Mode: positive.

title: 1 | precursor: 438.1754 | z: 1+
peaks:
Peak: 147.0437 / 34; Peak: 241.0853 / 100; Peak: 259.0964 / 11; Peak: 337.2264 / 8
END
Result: Ion C21H28NO9+, likely [M+NH4]+ of C21H24O9; structure open. Confidence 0.97. Elutes at 4.8 min.
Peak formulas, by exact mass: 147.0437 C9H7O2+; 241.0853 C15H13O3+; 259.0964 C15H15O4+

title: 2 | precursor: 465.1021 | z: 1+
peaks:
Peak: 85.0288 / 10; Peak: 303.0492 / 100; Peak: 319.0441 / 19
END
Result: [M+H]+ of Hyperoside (C21H20O12); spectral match. O=c1c(OC2OC(CO)C(O)C(O)C2O)c(-c2ccc(O)c(O)c2)oc2cc(O)cc(O)c12 Ambiguous: Spiraeoside (O=c1c(O)c(-c2ccc(OC3OC(CO)C(O)C(O)C3O)c(O)c2)oc2cc(O)cc(O)c12) fits too. Elutes at 4.5 min.
Peak formulas, by exact mass: 85.0288 C4H5O2+; 303.0492 C15H11O7+

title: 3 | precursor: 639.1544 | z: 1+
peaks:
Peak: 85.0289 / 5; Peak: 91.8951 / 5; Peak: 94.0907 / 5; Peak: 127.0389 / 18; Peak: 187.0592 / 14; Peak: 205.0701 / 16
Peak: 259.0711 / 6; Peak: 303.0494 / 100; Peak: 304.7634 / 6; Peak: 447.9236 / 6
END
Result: Ion C28H31O17+, likely [M+H]+ of C28H30O17; structure open. Confidence 0.96. Elutes at 4.8 min.
Peak formulas, by exact mass: 85.0289 C4H5O2+; 127.0389 C6H7O3+; 205.0701 C8H13O6+; 303.0494 C15H11O7+

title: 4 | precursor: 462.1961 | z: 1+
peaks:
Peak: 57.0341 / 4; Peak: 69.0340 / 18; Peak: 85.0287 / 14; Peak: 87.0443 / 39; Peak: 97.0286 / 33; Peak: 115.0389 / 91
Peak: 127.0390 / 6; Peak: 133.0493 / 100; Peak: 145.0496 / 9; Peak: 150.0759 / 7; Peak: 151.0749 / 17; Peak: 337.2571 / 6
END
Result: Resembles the [M+NH4]+ spectrum of a known compound (CC(C)=CCc1cc(OC2OC(COC3OCC(O)(CO)C3O)C(O)C(O)C2O)ccc1O, m/z 490.2283); the precursor differs by -C2H4. Likely C20H28O11, observed as [M+NH4]+. Treat the relationship as a lead only. Elutes at 4.6 min.
Peak formulas, by exact mass: 57.0341 C3H5O+; 69.0340 C4H5O+; 85.0287 C4H5O2+; 87.0443 C4H7O2+; 97.0286 C5H5O2+; 115.0389 C5H7O3+; 127.0390 C6H7O3+; 133.0493 C5H9O4+; 145.0496 C6H9O4+; 150.0759 C5H12NO4+; 151.0749 C9H11O2+

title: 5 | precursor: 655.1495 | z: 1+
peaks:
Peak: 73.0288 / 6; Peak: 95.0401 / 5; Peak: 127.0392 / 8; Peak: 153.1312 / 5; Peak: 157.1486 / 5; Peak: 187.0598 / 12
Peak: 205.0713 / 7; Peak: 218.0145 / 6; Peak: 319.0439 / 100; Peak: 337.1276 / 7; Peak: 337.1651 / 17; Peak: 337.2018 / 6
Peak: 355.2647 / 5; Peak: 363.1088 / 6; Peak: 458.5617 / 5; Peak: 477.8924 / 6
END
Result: Ion C28H31O18+, likely [M+H]+ of C28H30O18; structure open. Confidence 0.93. Elutes at 4.5 min.
Peak formulas, by exact mass: 73.0288 C3H5O2+; 127.0392 C6H7O3+; 187.0598 C8H11O5+; 205.0713 C8H13O6+; 319.0439 C15H11O8+; 337.1276 C17H21O7+; 337.1651 C18H25O6+; 363.1088 C18H19O8+

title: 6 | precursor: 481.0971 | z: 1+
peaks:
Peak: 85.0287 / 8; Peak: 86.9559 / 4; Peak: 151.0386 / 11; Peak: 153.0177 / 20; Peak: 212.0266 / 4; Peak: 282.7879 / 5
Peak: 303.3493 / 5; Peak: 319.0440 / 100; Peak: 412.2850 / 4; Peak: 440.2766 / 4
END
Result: Ion C21H21O13+, likely [M+H]+ of C21H20O13; structure open. Confidence 0.93. Elutes at 4.2 min.
Peak formulas, by exact mass: 85.0287 C4H5O2+; 151.0386 C8H7O3+; 153.0177 C7H5O4+; 319.0440 C15H11O8+

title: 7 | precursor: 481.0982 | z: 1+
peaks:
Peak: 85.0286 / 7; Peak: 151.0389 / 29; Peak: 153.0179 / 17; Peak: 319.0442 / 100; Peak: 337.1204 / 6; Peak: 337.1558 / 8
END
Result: Ion C21H21O13+, likely [M+H]+ of C21H20O13; structure open. Confidence 0.94. Elutes at 4.2 min.
Peak formulas, by exact mass: 85.0286 C4H5O2+; 151.0389 C8H7O3+; 153.0179 C7H5O4+; 319.0442 C15H11O8+

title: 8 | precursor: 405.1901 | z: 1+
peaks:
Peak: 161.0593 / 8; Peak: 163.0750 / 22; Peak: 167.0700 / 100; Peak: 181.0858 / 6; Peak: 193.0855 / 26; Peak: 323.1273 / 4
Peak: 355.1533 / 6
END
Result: Ion formula C22H29O7+; adduct and structure open. Confidence 1.00. Elutes at 4.5 min.
Peak formulas, by exact mass: 161.0593 C10H9O2+; 163.0750 C10H11O2+; 167.0700 C9H11O3+; 181.0858 C10H13O3+; 193.0855 C11H13O3+; 323.1273 C20H19O4+; 355.1533 C21H23O5+

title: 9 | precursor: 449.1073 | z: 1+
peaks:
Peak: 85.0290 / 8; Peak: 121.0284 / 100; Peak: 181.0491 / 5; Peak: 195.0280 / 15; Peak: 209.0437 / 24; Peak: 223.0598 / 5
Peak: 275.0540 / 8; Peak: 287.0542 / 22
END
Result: Ion formula C21H21O11+; adduct and structure open. Confidence 1.00. Elutes at 4.5 min.
Peak formulas, by exact mass: 85.0290 C4H5O2+; 121.0284 C7H5O2+; 181.0491 C9H9O4+; 209.0437 C10H9O5+; 223.0598 C11H11O5+; 275.0540 C14H11O6+; 287.0542 C15H11O6+

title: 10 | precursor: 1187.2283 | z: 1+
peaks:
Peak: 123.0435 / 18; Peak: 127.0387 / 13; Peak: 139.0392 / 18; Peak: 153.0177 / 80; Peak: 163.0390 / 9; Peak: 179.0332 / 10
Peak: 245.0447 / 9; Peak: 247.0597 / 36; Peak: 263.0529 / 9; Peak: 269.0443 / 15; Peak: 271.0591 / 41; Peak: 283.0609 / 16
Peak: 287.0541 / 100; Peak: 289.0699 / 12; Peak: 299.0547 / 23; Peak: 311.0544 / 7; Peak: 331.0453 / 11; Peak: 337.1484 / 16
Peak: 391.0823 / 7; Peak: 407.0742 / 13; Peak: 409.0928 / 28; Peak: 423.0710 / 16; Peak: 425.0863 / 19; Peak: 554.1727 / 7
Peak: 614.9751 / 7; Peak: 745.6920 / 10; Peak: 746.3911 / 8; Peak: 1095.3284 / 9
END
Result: No confident match or formula. Elutes at 4.2 min.

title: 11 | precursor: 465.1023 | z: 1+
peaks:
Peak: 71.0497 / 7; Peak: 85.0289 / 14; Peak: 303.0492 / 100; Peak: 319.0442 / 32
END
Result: Ion formula C21H21O12+; adduct and structure open. Confidence 1.00. Elutes at 4.5 min.
Peak formulas, by exact mass: 71.0497 C4H7O+; 85.0289 C4H5O2+; 303.0492 C15H11O7+; 319.0442 C15H11O8+

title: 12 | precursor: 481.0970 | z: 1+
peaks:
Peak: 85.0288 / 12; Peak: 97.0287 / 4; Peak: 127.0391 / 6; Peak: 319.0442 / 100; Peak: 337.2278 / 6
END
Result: C21H20O13, seen as [M+H]+. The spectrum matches Myricetin-3-O-galactoside, O=c1c(OC2OC(CO)C(O)C(O)C2O)c(-c2cc(O)c(O)c(O)c2)oc2cc(O)cc(O)c12 (MSI level 2). Isomers are not excluded. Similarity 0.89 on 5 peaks. Elutes at 4.6 min.
Peak formulas, by exact mass: 85.0288 C4H5O2+; 97.0287 C5H5O2+; 127.0391 C6H7O3+; 319.0442 C15H11O8+

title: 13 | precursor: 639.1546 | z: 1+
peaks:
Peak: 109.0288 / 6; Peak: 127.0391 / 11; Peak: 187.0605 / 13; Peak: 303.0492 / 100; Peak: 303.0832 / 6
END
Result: Ion C28H31O17+, likely [M+H]+ of C28H30O17; structure open. Class: Flavonoids. Confidence 0.96. Elutes at 4.6 min.
Peak formulas, by exact mass: 109.0288 C6H5O2+; 127.0391 C6H7O3+; 187.0605 C8H11O5+; 303.0492 C15H11O7+

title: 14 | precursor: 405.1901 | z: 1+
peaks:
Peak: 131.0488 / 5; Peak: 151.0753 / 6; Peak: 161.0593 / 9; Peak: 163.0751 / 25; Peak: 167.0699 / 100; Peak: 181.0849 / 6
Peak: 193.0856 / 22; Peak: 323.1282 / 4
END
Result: Ion formula C22H29O7+; adduct and structure open. Confidence 1.00. Elutes at 4.6 min.
Peak formulas, by exact mass: 131.0488 C9H7O+; 151.0753 C9H11O2+; 161.0593 C10H9O2+; 163.0751 C10H11O2+; 167.0699 C9H11O3+; 193.0856 C11H13O3+; 323.1282 C20H19O4+

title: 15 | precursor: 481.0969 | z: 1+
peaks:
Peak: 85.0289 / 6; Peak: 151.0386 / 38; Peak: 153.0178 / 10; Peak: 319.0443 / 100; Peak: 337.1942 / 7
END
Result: Ion C21H21O13+, likely [M+H]+ of C21H20O13; structure open. Class: Flavonoids. Confidence 0.93. Elutes at 4.2 min.
Peak formulas, by exact mass: 85.0289 C4H5O2+; 151.0386 C8H7O3+; 153.0178 C7H5O4+; 319.0443 C15H11O8+

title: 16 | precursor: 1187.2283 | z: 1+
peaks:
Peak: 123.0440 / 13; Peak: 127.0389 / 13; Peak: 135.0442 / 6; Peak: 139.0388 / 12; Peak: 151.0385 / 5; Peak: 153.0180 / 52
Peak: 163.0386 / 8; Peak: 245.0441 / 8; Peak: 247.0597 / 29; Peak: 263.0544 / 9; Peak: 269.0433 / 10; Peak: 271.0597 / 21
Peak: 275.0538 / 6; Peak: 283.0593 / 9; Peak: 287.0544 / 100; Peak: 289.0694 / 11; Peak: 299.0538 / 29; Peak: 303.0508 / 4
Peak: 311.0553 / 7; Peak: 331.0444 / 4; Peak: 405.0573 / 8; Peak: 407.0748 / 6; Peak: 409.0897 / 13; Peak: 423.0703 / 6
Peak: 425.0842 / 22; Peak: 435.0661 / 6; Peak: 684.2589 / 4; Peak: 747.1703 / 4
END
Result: Not annotated. Elutes at 4.2 min.

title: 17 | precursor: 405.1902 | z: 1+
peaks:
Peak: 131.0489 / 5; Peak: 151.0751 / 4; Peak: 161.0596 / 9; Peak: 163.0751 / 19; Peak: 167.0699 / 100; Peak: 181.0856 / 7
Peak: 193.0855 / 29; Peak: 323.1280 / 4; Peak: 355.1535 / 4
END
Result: Ion formula C22H29O7+; adduct and structure open. Confidence 1.00. Elutes at 4.5 min.
Peak formulas, by exact mass: 131.0489 C9H7O+; 151.0751 C9H11O2+; 161.0596 C10H9O2+; 163.0751 C10H11O2+; 167.0699 C9H11O3+; 181.0856 C10H13O3+; 193.0855 C11H13O3+; 323.1280 C20H19O4+; 355.1535 C21H23O5+

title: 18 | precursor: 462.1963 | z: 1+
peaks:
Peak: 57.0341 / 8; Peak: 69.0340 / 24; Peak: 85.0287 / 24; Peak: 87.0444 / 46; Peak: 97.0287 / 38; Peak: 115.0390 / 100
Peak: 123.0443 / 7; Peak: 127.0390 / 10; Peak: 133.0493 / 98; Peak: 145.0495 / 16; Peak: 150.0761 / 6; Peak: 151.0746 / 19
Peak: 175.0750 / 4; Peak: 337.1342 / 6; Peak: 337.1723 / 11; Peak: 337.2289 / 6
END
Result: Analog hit: Darendoside A | OCC1OC(OCCc2ccc(O)cc2)C(OC2OCC(O)(CO)C2O)C(O)C1O | [M+NH4]+ | delta +12.0000 | +C. That gives C20H28O11 ([M+NH4]+). Treat the relationship as a lead only. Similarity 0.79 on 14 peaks. Elutes at 4.6 min.
Peak formulas, by exact mass: 57.0341 C3H5O+; 69.0340 C4H5O+; 85.0287 C4H5O2+; 87.0444 C4H7O2+; 97.0287 C5H5O2+; 115.0390 C5H7O3+; 123.0443 C7H7O2+; 127.0390 C6H7O3+; 133.0493 C5H9O4+; 145.0495 C6H9O4+; 150.0761 C5H12NO4+; 175.0750 C11H11O2+

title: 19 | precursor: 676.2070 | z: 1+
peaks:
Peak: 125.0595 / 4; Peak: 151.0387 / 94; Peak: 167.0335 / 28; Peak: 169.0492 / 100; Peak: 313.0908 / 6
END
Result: Ion C28H38NO18+, likely [M+NH4]+ of C28H34O18; structure open. Confidence 0.96. Elutes at 4.1 min.
Peak formulas, by exact mass: 125.0595 C7H9O2+; 151.0387 C8H7O3+; 167.0335 C8H7O4+; 169.0492 C8H9O4+; 313.0908 C14H17O8+

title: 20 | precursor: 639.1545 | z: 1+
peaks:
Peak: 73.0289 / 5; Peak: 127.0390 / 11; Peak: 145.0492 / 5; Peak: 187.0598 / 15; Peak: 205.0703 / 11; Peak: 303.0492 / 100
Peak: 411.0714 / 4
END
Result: Ion C28H31O17+, likely [M+H]+ of C28H30O17; structure open. Class: Flavonoids. Confidence 0.99. Elutes at 4.7 min.
Peak formulas, by exact mass: 73.0289 C3H5O2+; 127.0390 C6H7O3+; 145.0492 C6H9O4+; 187.0598 C8H11O5+; 205.0703 C8H13O6+; 303.0492 C15H11O7+; 411.0714 C21H15O9+
Possible structures for C28H30O17 [M+H]+ (probability): CC(=O)OCC1OC(Oc2c(-c3ccc(O)c(O)c3)oc3cc(O)cc(O)c3c2=O)C(OC2OCC(O)C(O)C2O)C(O)C1O (in silico) (0.15); something else (0.85)

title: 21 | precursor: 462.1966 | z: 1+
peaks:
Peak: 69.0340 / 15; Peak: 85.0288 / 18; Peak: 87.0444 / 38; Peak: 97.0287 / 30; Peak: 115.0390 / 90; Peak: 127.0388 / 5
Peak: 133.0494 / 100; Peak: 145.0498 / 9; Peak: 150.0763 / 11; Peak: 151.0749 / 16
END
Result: Ion C20H32NO11+, likely [M+NH4]+ of C20H28O11; structure open. Confidence 1.00. Elutes at 4.9 min.
Peak formulas, by exact mass: 69.0340 C4H5O+; 85.0288 C4H5O2+; 87.0444 C4H7O2+; 97.0287 C5H5O2+; 115.0390 C5H7O3+; 127.0388 C6H7O3+; 133.0494 C5H9O4+; 145.0498 C6H9O4+; 150.0763 C5H12NO4+; 151.0749 C9H11O2+

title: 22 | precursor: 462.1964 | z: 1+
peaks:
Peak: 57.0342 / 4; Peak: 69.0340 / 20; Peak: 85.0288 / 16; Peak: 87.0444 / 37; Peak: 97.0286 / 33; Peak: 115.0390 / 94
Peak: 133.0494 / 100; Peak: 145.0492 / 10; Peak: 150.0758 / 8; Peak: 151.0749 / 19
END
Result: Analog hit: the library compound | CC(C)=CCc1cc(OC2OC(COC3OCC(O)(CO)C3O)C(O)C(O)C2O)ccc1O | [M+NH4]+ | delta -28.0313 | -C2H4. Likely C20H28O11, observed as [M+NH4]+. The formula is firmer than the structure. Elutes at 4.6 min.
Peak formulas, by exact mass: 57.0342 C3H5O+; 69.0340 C4H5O+; 85.0288 C4H5O2+; 87.0444 C4H7O2+; 97.0286 C5H5O2+; 115.0390 C5H7O3+; 133.0494 C5H9O4+; 145.0492 C6H9O4+; 150.0758 C5H12NO4+; 151.0749 C9H11O2+

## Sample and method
Species: Saxifraga stolonifera
Acquired on: Orbitrap Fusion
This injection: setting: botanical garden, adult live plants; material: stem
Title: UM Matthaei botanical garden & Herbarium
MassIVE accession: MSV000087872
